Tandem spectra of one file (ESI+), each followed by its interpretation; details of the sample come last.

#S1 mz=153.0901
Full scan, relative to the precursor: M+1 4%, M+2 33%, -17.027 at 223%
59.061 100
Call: Not annotated. RT = 38 s Energy setting: 40.

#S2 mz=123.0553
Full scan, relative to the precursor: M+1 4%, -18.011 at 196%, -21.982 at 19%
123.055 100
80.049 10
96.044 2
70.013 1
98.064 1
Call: Likely formula C6H6N2O ([M+H]+, ion C6H7N2O+). Estimated probability 0.92. RT = 57 s Energy setting: 40.
Peak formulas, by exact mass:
- 80.049 = C5H6N+ (loss of HNCO)
- 96.044 = C5H6NO+ (loss of HCN)
- 123.055 = C6H7N2O+ precursor
Candidates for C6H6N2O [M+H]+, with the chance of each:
- 0.30 Nicotinamide, NC(=O)c1cccnc1
- 0.09 Isonicotinamide, NC(=O)c1ccncc1
- 0.61 other

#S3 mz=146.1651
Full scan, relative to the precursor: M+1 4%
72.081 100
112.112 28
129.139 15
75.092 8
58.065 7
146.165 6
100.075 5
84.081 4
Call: Putatively spermidine (C7H19N3, [M+H]+): NCCCCNCCCN Regioisomers cannot be ruled out by MS2. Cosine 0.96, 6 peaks. RT = 45 s Energy setting: 40.
Peak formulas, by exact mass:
- 58.065 = C3H8N+ (loss of C4H12N2)
- 72.081 = C4H10N+ (loss of C3H10N2)
- 75.092 = C3H11N2+ (loss of C4H9N)
- 129.139 = C7H17N2+ (loss of NH3)
- 146.165 = C7H20N3+ precursor

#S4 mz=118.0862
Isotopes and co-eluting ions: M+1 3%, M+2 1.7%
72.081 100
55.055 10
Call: Composition C5H12NO2+; not identified further. Estimated probability 1.00. RT = 70 s Energy setting: 40.
Peak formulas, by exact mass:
- 55.055 = C4H7+ (loss of CH5NO2)
- 72.081 = C4H10N+ (loss of CH2O2)

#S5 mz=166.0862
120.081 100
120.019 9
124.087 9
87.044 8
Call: Likely formula C9H11NO2 ([M+H]+, ion C9H12NO2+). Estimated probability 0.96. RT = 48 s Energy setting: 40.
Peak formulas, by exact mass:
- 87.044 = C4H7O2+ (loss of C5H5N)
- 120.081 = C8H10N+ (loss of CH2O2)
Candidates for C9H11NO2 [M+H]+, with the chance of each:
- 0.11 Atrolactamide, CC(O)(C(N)=O)c1ccccc1
- 0.03 Phenylalanine, NC(Cc1ccccc1)C(=O)O
- 0.86 other

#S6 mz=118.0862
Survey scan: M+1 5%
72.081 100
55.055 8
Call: Composition C5H12NO2+; not identified further. Likely class: Carboxylic acids and derivatives. Estimated probability 1.00. RT = 57 s Energy setting: 40.
Peak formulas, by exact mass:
- 55.055 = C4H7+ (loss of CH5NO2)
- 72.081 = C4H10N+ (loss of CH2O2)

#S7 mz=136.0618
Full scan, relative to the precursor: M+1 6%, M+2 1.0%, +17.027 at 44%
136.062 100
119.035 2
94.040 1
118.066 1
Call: Composition C5H6N5+; not identified further. Estimated probability 1.00. RT = 44 s Energy setting: 40.
Peak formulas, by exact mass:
- 94.040 = C4H4N3+ (loss of CH2N2)
- 119.035 = C5H3N4+ (loss of NH3)
- 136.062 = C5H6N5+ precursor

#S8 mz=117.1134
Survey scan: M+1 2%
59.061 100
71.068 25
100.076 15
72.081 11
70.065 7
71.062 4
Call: Composition C4H13N4+; not identified further. Estimated probability 1.00. RT = 54 s Energy setting: 40.
Peak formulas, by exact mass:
- 59.061 = C2H7N2+ (loss of C2H6N2)

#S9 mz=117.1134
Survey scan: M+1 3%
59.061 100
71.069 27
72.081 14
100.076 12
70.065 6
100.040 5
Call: Composition C4H13N4+; not identified further. Likely class: Organonitrogen compounds. Estimated probability 1.00. RT = 68 s Energy setting: 40.
Peak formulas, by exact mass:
- 59.061 = C2H7N2+ (loss of C2H6N2)

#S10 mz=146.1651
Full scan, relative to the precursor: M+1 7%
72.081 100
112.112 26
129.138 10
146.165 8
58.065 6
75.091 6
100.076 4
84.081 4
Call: [M+H]+ of spermidine (C7H19N3); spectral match. NCCCCNCCCN. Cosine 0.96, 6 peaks. RT = 72 s Energy setting: 40.
Peak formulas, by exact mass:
- 58.065 = C3H8N+ (loss of C4H12N2)
- 72.081 = C4H10N+ (loss of C3H10N2)
- 75.091 = C3H11N2+ (loss of C4H9N)
- 129.138 = C7H17N2+ (loss of NH3)
- 146.165 = C7H20N3+ precursor

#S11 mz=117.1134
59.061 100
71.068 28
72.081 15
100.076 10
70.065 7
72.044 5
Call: Composition C4H13N4+; not identified further. Estimated probability 1.00. RT = 82 s Energy setting: 40.
Peak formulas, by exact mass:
- 59.061 = C2H7N2+ (loss of C2H6N2)

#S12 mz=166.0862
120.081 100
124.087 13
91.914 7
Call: Likely formula C9H11NO2 ([M+H]+, ion C9H12NO2+). Estimated probability 0.90. RT = 74 s Energy setting: 40.
Peak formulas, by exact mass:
- 120.081 = C8H10N+ (loss of CH2O2)
Candidates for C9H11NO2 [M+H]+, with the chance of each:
- 0.11 Phenylalanine, NC(Cc1ccccc1)C(=O)O
- 0.89 other

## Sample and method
Organism or sample type: Homo sapiens
MS platform: Thermo Q Exactive Plus Orbitrap
Study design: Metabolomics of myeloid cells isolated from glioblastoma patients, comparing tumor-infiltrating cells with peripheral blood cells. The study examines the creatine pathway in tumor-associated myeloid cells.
Material: peripheral blood myeloid cells
Clinical group: glioblastoma
Run details: chromatography: HILIC; Water''s Xbridge amide (100 x 3mm, 3.5 um); treatment: PBMC
Title: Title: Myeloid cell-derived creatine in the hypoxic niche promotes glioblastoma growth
